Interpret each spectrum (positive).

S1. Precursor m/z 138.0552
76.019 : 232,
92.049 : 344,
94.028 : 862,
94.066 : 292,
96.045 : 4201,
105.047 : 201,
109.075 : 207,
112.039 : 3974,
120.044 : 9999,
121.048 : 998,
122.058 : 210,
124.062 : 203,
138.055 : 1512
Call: Composition C7H8NO2+; not identified further. Eluted at 73 s.
Fragment ions: 94.028 C5H4NO+ (C2H4O lost); 96.045 C5H6NO+ (C2H2O lost); 112.039 C5H6NO2+ (C2H2 lost); 120.044 C7H6NO+ (H2O lost); 138.055 C7H8NO2+ (precursor)

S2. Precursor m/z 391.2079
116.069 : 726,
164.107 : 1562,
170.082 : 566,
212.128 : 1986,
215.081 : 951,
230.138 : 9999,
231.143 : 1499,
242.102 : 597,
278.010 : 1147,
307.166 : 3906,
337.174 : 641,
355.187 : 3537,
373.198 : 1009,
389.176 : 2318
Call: Ion C17H31N2O8+, likely [M+H]+ of C17H30N2O8; structure open. Eluted at 74 s.
Chance of each structure for C17H30N2O8 [M+H]+: 17% CC(C)CC(NCC(=O)C(O)C(O)C(O)CO)C(=O)N1CCCC1C(=O)O (in silico); 3% CCC(C)C(NCC(=O)C(O)C(O)C(O)CO)C(=O)N1CCCC1C(=O)O (in silico); 80% not listed
Fragment ions: 164.107 C10H14NO+; 212.128 C11H18NO3+; 215.081 C12H11N2O2+; 230.138 C11H20NO4+; 242.102 C11H16NO5+; 307.166 C16H23N2O4+ (CH8O4 lost); 355.187 C17H27N2O6+ (2 H2O lost); 373.198 C17H29N2O7+ (H2O lost)

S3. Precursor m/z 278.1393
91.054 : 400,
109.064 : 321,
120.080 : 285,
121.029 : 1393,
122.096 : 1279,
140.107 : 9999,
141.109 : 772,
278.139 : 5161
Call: Ion C15H20NO4+, likely [M+H]+ of C15H19NO4; structure open. Eluted at 78 s.
Fragment ions: 91.054 C7H7+; 121.029 C7H5O2+; 122.096 C8H12N+; 140.107 C8H14NO+; 278.139 C15H20NO4+ (precursor)

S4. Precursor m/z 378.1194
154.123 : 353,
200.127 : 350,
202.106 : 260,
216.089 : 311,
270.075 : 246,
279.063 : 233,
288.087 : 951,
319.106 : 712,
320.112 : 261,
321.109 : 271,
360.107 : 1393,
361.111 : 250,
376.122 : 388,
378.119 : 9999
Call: Unknown. Eluted at 79 s.

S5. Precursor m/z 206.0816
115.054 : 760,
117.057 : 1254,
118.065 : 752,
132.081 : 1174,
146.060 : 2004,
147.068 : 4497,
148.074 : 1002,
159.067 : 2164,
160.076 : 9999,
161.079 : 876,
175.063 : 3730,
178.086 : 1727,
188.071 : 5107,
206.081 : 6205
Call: Composition C11H12NO3+; not identified further. Eluted at 88 s.
Fragment ions: 115.054 C9H7+ (C2H5NO3 lost); 117.057 C8H7N+•; 118.065 C8H8N+ (C3H4O3 lost); 132.081 C9H10N+ (C2H2O3 lost); 146.060 C9H8NO+ (C2H4O2 lost); 147.068 C9H9NO+•; 159.067 C10H9NO+•; 160.076 C10H10NO+ (CH2O2 lost); 175.063 C10H9NO2+•; 178.086 C10H12NO2+ (CO lost); 188.071 C11H10NO2+ (H2O lost); 206.081 C11H12NO3+ (precursor)

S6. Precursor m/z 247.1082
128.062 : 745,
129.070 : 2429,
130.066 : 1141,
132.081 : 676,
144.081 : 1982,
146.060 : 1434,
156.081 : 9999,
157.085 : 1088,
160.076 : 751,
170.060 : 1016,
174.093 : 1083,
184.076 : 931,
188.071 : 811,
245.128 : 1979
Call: Ion C13H15N2O3+, likely [M+H]+ of C13H14N2O3; structure open. Eluted at 88 s.
Chance of each structure for C13H14N2O3 [M+H]+: 38% O=C(O)C1Cc2c([nH]c3ccccc23)C(CO)N1; 4% 3-(2-acetyl-1H-indol-3-yl)-2-aminopropanoic acid, CC(=O)c1[nH]c2ccccc2c1CC(N)C(=O)O; 3% 3-(3-acetylindol-3-yl)-2-aminopropanoic acid, CC(=O)C1(CC(N)C(=O)O)C=Nc2ccccc21; 55% not listed
Fragment ions: 129.070 C10H9+; 130.066 C9H8N+; 132.081 C9H10N+; 144.081 C10H10N+; 146.060 C9H8NO+; 156.081 C11H10N+ (C2H5NO3 lost); 160.076 C10H10NO+ (C3H5NO2 lost); 170.060 C11H8NO+ (C2H7NO2 lost); 184.076 C12H10NO+ (CH5NO2 lost); 188.071 C11H10NO2+ (C2H5NO lost)

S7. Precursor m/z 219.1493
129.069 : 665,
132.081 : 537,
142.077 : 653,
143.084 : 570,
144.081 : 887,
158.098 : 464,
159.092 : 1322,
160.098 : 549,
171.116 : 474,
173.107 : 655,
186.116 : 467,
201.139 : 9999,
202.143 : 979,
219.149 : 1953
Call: Ion C13H19N2O+, likely [M+H]+ of C13H18N2O; structure open. Eluted at 90 s.
Fragment ions: 132.081 C9H10N+ (C4H9NO lost); 144.081 C10H10N+ (C3H9NO lost); 159.092 C10H11N2+ (C3H8O lost); 173.107 C11H13N2+ (C2H6O lost); 201.139 C13H17N2+ (H2O lost); 219.149 C13H19N2O+ (precursor)

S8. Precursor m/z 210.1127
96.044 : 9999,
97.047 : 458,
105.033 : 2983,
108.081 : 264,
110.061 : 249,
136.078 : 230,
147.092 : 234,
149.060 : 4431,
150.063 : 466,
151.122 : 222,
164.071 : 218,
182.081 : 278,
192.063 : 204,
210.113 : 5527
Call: Composition C11H16NO3+; not identified further. Eluted at 93 s.
Chance of each structure for C11H15NO3 [M+H]+: 22% N,N-bis(2-hydroxyethyl)benzamide, O=C(c1ccccc1)N(CCO)CCO; 78% not listed
Fragment ions: 96.044 C5H6NO+; 105.033 C7H5O+; 149.060 C9H9O2+ (C2H7NO lost); 210.113 C11H16NO3+ (precursor)

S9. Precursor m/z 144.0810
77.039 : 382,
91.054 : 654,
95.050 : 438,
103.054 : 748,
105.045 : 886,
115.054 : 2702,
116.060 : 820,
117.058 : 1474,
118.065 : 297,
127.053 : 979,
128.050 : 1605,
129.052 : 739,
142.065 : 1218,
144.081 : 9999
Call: Composition C10H10N+; not identified further. Eluted at 93 s.
Fragment ions: 77.039 C6H5+ (C4H5N lost); 91.054 C7H7+ (C3H3N lost); 103.054 C8H7+ (C2H3N lost); 115.054 C9H7+ (CH3N lost); 117.058 C8H7N+•; 118.065 C8H8N+ (C2H2 lost); 128.050 C9H6N+ (CH4 lost); 144.081 C10H10N+ (precursor)

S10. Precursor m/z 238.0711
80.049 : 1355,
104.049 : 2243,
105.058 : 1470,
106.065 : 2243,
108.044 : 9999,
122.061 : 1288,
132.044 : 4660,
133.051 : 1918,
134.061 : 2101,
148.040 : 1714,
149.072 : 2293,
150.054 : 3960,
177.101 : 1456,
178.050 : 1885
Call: Ion C11H12NO5+, likely [M+H]+ of C11H11NO5; structure open. Eluted at 94 s.
Fragment ions: 80.049 C5H6N+; 104.049 C7H6N+; 105.058 C7H7N+•; 106.065 C7H8N+; 108.044 C6H6NO+; 122.061 C7H8NO+; 132.044 C8H6NO+; 134.061 C8H8NO+; 148.040 C8H6NO2+ (C3H6O3 lost); 150.054 C8H8NO2+ (C3H4O3 lost); 178.050 C9H8NO3+ (C2H4O2 lost)

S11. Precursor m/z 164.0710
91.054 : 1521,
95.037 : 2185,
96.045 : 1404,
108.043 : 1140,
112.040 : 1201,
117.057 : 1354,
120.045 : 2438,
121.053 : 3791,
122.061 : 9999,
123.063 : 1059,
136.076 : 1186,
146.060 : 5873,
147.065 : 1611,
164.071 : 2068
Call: Ion C9H10NO2+, likely [M+H]+ of C9H9NO2; structure open. Eluted at 102 s.
Chance of each structure for C9H9NO2 [M+H]+: 18% 4-(3-hydroxy-2-pyridinyl)but-3-en-2-one, CC(=O)C=Cc1ncccc1O; 82% not listed
Fragment ions: 91.054 C7H7+ (C2H3NO2 lost); 95.037 C5H5NO+•; 96.045 C5H6NO+ (C4H4O lost); 108.043 C6H6NO+ (C3H4O lost); 112.040 C5H6NO2+ (C4H4 lost); 117.057 C8H7N+•; 120.045 C7H6NO+ (C2H4O lost); 121.053 C7H7NO+•; 122.061 C7H8NO+ (C2H2O lost); 136.076 C8H10NO+ (CO lost); 146.060 C9H8NO+ (H2O lost); 164.071 C9H10NO2+ (precursor)

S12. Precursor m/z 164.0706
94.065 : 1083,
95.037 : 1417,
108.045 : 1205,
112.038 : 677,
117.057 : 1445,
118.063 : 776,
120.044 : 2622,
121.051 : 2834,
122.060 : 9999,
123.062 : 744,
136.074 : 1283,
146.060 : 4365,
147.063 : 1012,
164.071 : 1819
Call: Ion C9H10NO2+, likely [M+H]+ of C9H9NO2; structure open. Eluted at 103 s.
Chance of each structure for C9H9NO2 [M+H]+: 18% 4-(3-hydroxy-2-pyridinyl)but-3-en-2-one, CC(=O)C=Cc1ncccc1O; 82% not listed
Fragment ions: 94.065 C6H8N+ (C3H2O2 lost); 95.037 C5H5NO+•; 108.045 C6H6NO+ (C3H4O lost); 117.057 C8H7N+•; 120.044 C7H6NO+ (C2H4O lost); 122.060 C7H8NO+ (C2H2O lost); 146.060 C9H8NO+ (H2O lost); 164.071 C9H10NO2+ (precursor)

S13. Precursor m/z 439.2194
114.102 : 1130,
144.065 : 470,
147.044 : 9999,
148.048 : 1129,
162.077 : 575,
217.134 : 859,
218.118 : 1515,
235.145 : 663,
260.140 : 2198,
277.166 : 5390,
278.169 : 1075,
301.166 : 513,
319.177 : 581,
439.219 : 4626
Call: Ion C20H31N4O7+, likely [M+H]+ of C20H30N4O7; structure open. Eluted at 104 s.
Chance of each structure for C20H30N4O7 [M+H]+: 15% N=C(NCCCCNC(=O)C=Cc1ccc(O)cc1)NC1OC(CO)C(O)C(O)C1O (in silico); 85% not listed
Fragment ions: 114.102 C5H12N3+; 144.065 C6H10NO3+; 147.044 C9H7O2+; 162.077 C6H12NO4+; 217.134 C13H17N2O+; 218.118 C13H16NO2+; 235.145 C13H19N2O2+; 260.140 C14H18N3O2+; 277.166 C14H21N4O2+; 319.177 C16H23N4O3+; 439.219 C20H31N4O7+ (precursor)

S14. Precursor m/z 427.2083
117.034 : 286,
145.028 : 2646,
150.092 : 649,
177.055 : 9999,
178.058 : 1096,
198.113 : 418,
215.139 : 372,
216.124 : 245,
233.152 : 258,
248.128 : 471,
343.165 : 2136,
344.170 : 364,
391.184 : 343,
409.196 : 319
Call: Ion C20H31N2O8+, likely [M+H]+ of C20H30N2O8; structure open. Eluted at 107 s.
Chance of each structure for C20H30N2O8 [M+H]+: 21% COc1cc(C=CC(=O)NCCCCNCC(=O)C(O)C(O)C(O)CO)ccc1O (in silico); 79% not listed
Fragment ions: 145.028 C9H5O2+; 150.092 C9H12NO+; 177.055 C10H9O3+; 198.113 C10H16NO3+; 248.128 C14H18NO3+; 343.165 C19H23N2O4+ (CH8O4 lost)

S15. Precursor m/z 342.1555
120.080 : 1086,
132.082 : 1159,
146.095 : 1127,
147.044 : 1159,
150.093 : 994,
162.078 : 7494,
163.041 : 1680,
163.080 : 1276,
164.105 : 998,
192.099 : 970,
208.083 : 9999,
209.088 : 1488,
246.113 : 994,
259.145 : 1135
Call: Not annotated. Eluted at 109 s.

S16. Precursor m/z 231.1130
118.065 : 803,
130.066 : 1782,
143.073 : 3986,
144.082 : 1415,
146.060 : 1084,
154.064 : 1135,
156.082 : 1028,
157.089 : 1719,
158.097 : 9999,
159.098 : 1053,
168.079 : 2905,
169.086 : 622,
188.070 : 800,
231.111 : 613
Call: Neutral formula C13H14N2O2 ([M+H]+); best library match Tetrahydroharman-3-carboxylic acid, SMILES c1ccc2c3c([nH]c2c1)C(C)NC(C(=O)O)C3. Regioisomers cannot be ruled out by MS2. Eluted at 111 s.
Fragment ions: 118.065 C8H8N+; 130.066 C9H8N+ indolylmethyl (quinolinium); 143.073 C10H9N+•; 144.082 C10H10N+ (C3H5NO2 lost); 146.060 C9H8NO+ (C4H7NO lost); 157.089 C11H11N+•; 158.097 C11H12N+ (C2H3NO2 lost); 188.070 C11H10NO2+ (C2H5N lost); 231.111 C13H15N2O2+ (precursor)

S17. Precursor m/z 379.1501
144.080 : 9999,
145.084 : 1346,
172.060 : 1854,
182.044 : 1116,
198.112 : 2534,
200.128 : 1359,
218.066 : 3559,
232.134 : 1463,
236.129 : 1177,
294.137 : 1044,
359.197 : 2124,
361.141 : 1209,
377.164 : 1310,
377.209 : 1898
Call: Ion formula probably C18H23N2O7+. Eluted at 113 s.
Fragment ions: 144.080 C10H10N+; 172.060 C7H10NO4+; 182.044 C8H8NO4+; 198.112 C10H16NO3+; 200.128 C10H18NO3+; 218.066 C8H12NO6+; 232.134 C14H18NO2+; 236.129 C13H18NO3+; 361.141 C18H21N2O6+ (H2O lost)

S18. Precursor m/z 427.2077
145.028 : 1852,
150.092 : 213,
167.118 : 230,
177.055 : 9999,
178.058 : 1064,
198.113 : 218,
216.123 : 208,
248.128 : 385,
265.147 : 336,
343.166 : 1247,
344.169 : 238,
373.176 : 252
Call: Ion C20H31N2O8+, likely [M+H]+ of C20H30N2O8; structure open. Eluted at 114 s.
Chance of each structure for C20H30N2O8 [M+H]+: 21% COc1cc(C=CC(=O)NCCCCNCC(=O)C(O)C(O)C(O)CO)ccc1O (in silico); 79% not listed
Fragment ions: 145.028 C9H5O2+; 177.055 C10H9O3+; 343.166 C19H23N2O4+ (CH8O4 lost)

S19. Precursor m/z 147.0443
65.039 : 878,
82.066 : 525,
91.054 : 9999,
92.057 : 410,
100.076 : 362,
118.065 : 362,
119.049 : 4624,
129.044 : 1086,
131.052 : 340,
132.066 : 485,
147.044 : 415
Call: Composition C9H7O2+; not identified further. Eluted at 114 s.
Fragment ions: 65.039 C5H5+ (C4H2O2 lost); 91.054 C7H7+ (C2O2 lost); 119.049 C8H7O+ (CO lost); 147.044 C9H7O2+ (precursor)

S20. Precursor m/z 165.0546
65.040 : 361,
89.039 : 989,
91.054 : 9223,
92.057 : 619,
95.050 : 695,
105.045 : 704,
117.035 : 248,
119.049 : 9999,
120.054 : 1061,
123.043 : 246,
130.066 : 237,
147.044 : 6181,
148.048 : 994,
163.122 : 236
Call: Composition C9H9O3+; not identified further. Eluted at 115 s.
Fragment ions: 89.039 C7H5+ (C2H4O3 lost); 91.054 C7H7+ (C2H2O3 lost); 95.050 C6H7O+ (C3H2O2 lost); 119.049 C8H7O+ (CH2O2 lost); 147.044 C9H7O2+ (H2O lost)

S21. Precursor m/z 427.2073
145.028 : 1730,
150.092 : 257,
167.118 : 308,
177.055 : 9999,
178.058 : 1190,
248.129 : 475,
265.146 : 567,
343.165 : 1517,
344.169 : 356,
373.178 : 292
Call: Ion C20H31N2O8+, likely [M+H]+ of C20H30N2O8; structure open. Eluted at 116 s.
Chance of each structure for C20H30N2O8 [M+H]+: 21% COc1cc(C=CC(=O)NCCCCNCC(=O)C(O)C(O)C(O)CO)ccc1O (in silico); 79% not listed
Fragment ions: 145.028 C9H5O2+; 177.055 C10H9O3+; 248.129 C14H18NO3+; 343.165 C19H23N2O4+ (CH8O4 lost)

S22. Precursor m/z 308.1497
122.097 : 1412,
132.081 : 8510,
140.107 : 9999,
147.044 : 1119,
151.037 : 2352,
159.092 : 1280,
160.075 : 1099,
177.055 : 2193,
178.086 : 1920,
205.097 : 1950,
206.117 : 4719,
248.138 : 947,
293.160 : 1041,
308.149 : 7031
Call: Ion C16H22NO5+, likely [M+H]+ of C16H21NO5; structure open. Eluted at 121 s.
Chance of each structure for C16H21NO5 [M+H]+: 5% COc1cc(C(=O)OC2CC3CC(O)C(C2)N3C)ccc1O (in silico); 5% COc1ccc(C(=O)OC2CC3CC(O)C(C2)N3C)cc1O (in silico); 90% not listed
Fragment ions: 122.097 C8H12N+; 132.081 C9H10N+; 140.107 C8H14NO+; 147.044 C9H7O2+; 160.075 C10H10NO+; 177.055 C10H9O3+; 178.086 C10H12NO2+; 206.117 C12H16NO2+; 308.149 C16H22NO5+ (precursor)

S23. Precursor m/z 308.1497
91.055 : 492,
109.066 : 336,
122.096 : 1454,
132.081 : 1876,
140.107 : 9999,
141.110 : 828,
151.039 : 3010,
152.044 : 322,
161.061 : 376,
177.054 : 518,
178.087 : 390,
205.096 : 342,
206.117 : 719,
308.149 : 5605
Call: Ion C16H22NO5+, likely [M+H]+ of C16H21NO5; structure open. Eluted at 124 s.
Chance of each structure for C16H21NO5 [M+H]+: 5% COc1cc(C(=O)OC2CC3CC(O)C(C2)N3C)ccc1O (in silico); 5% COc1ccc(C(=O)OC2CC3CC(O)C(C2)N3C)cc1O (in silico); 90% not listed
Fragment ions: 91.055 C7H7+; 122.096 C8H12N+; 132.081 C9H10N+; 140.107 C8H14NO+; 151.039 C8H7O3+; 177.054 C10H9O3+; 206.117 C12H16NO2+; 308.149 C16H22NO5+ (precursor)

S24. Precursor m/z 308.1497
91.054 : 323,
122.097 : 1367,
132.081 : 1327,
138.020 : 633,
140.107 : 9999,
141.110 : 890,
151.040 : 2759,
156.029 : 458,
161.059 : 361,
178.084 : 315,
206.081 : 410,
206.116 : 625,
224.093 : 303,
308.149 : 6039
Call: Ion C16H22NO5+, likely [M+H]+ of C16H21NO5; structure open. Eluted at 125 s.
Chance of each structure for C16H21NO5 [M+H]+: 5% COc1cc(C(=O)OC2CC3CC(O)C(C2)N3C)ccc1O (in silico); 5% COc1ccc(C(=O)OC2CC3CC(O)C(C2)N3C)cc1O (in silico); 90% not listed
Fragment ions: 122.097 C8H12N+; 132.081 C9H10N+; 138.020 C6H4NO3+; 140.107 C8H14NO+; 151.040 C8H7O3+; 156.029 C6H6NO4+; 206.081 C11H12NO3+; 308.149 C16H22NO5+ (precursor)

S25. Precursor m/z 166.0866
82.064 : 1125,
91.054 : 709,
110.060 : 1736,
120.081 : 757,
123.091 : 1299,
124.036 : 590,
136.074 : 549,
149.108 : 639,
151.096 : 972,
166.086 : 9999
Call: Ion C9H12NO2+, likely [M+H]+ of C9H11NO2; structure open. Eluted at 134 s.
Chance of each structure for C9H11NO2 [M+H]+: 42% parapropamol, CCC(=O)Nc1ccc(O)cc1; 7% O=C1CCC(O)=C1C1=NCCC1; 51% not listed
Fragment ions: 82.064 C5H8N+ (C4H4O2 lost); 91.054 C7H7+ (C2H5NO2 lost); 110.060 C6H8NO+ (C3H4O lost); 120.081 C8H10N+ (CH2O2 lost); 166.086 C9H12NO2+ (precursor)

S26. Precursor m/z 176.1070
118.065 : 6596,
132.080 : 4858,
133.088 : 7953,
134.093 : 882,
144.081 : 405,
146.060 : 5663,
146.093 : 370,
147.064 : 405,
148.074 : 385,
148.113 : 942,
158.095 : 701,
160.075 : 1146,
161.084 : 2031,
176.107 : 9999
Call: Ion C11H14NO+, likely [M+H]+ of C11H13NO; structure open. Eluted at 142 s.
Fragment ions: 118.065 C8H8N+ (C3H6O lost); 132.080 C9H10N+ (C2H4O lost); 144.081 C10H10N+ (CH4O lost); 146.060 C9H8NO+ (C2H6 lost); 148.113 C10H14N+ (CO lost); 160.075 C10H10NO+ (CH4 lost); 161.084 C10H11NO+•; 176.107 C11H14NO+ (precursor)

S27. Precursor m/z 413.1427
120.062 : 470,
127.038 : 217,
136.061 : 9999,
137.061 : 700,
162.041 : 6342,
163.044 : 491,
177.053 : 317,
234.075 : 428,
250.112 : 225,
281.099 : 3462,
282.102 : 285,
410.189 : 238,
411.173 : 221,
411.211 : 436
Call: [M+H]+ of N6-Threonylcarbamoyladenosine (C15H20N6O8); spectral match. CC(O)C(NC(=O)Nc1ncnc2c1ncn2C1OC(CO)C(O)C1O)C(=O)O Stereochemistry is not determined. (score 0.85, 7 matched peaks). Eluted at 144 s.
Fragment ions: 137.061 C8H9O2+; 162.041 C6H4N5O+

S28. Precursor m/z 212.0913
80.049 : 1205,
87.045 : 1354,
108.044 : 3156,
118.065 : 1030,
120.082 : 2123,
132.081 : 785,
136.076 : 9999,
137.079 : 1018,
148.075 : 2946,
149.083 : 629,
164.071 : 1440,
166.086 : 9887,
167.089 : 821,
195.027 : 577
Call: Ion C10H14NO4+, likely [M+H]+ of C10H13NO4; structure open. Eluted at 145 s.
Chance of each structure for C10H13NO4 [M+H]+: 33% 4-[2-formyl-5-(hydroxymethyl)pyrrol-1-yl]butanoic acid, O=Cc1ccc(CO)n1CCCC(=O)O; 4% 2-[2-formyl-5-(hydroxymethyl)pyrrol-1-yl]butanoic acid, CCC(C(=O)O)n1c(C=O)ccc1CO; 63% not listed
Fragment ions: 80.049 C5H6N+; 87.045 C4H7O2+; 108.044 C6H6NO+; 118.065 C8H8N+ (C2H6O4 lost); 132.081 C9H10N+ (CH4O4 lost); 136.076 C8H10NO+ (C2H4O3 lost); 148.075 C9H10NO+ (CH2O2 + H2O lost); 164.071 C9H10NO2+ (CH4O2 lost); 166.086 C9H12NO2+ (CH2O2 lost)

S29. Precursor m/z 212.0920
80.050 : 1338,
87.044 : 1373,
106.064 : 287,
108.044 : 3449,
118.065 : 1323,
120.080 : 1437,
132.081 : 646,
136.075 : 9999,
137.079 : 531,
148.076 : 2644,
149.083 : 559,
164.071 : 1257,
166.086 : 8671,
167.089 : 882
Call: Ion C10H14NO4+, likely [M+H]+ of C10H13NO4; structure open. Eluted at 148 s.
Chance of each structure for C10H13NO4 [M+H]+: 33% 4-[2-formyl-5-(hydroxymethyl)pyrrol-1-yl]butanoic acid, O=Cc1ccc(CO)n1CCCC(=O)O; 4% 2-[2-formyl-5-(hydroxymethyl)pyrrol-1-yl]butanoic acid, CCC(C(=O)O)n1c(C=O)ccc1CO; 63% not listed
Fragment ions: 80.050 C5H6N+; 87.044 C4H7O2+; 108.044 C6H6NO+; 118.065 C8H8N+ (C2H6O4 lost); 120.080 C8H10N+ (C2H4O4 lost); 132.081 C9H10N+ (CH4O4 lost); 136.075 C8H10NO+ (C2H4O3 lost); 148.076 C9H10NO+ (CH2O2 + H2O lost); 164.071 C9H10NO2+ (CH4O2 lost); 166.086 C9H12NO2+ (CH2O2 lost)

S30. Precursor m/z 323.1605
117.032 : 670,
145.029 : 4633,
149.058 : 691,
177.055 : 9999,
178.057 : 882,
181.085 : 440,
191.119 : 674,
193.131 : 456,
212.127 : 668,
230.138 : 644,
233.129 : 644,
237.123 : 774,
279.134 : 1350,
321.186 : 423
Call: Ion C16H23N2O5+, likely [M+H]+ of C16H22N2O5; structure open. Eluted at 155 s.
Chance of each structure for C16H22N2O5 [M+H]+: 12% Feruloyl lysine, COc1cc(C=CC(=O)NCCCCC(N)C(=O)O)ccc1O (in silico); 3% COc1cc(C=CC(=O)NC(CCCCN)C(=O)O)ccc1O (in silico); 85% not listed
Fragment ions: 145.029 C9H5O2+; 177.055 C10H9O3+; 181.085 C10H13O3+; 191.119 C11H15N2O+; 230.138 C11H20NO4+ (C5H3NO lost); 233.129 C13H17N2O2+ (C3H6O3 lost); 237.123 C12H17N2O3+ (C4H6O2 lost); 279.134 C14H19N2O4+ (C2H4O lost)

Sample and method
Source given for the study: food metagenome
Mass spectrometer: maXis
Food category: food_source_plant
Extract: ethanol-water (19:1)
Method: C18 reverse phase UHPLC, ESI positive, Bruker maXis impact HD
Setting: solid material, frozen
Material: paprika_ground
Data set: GFOP - Food - Beverage - Data set 1
MassIVE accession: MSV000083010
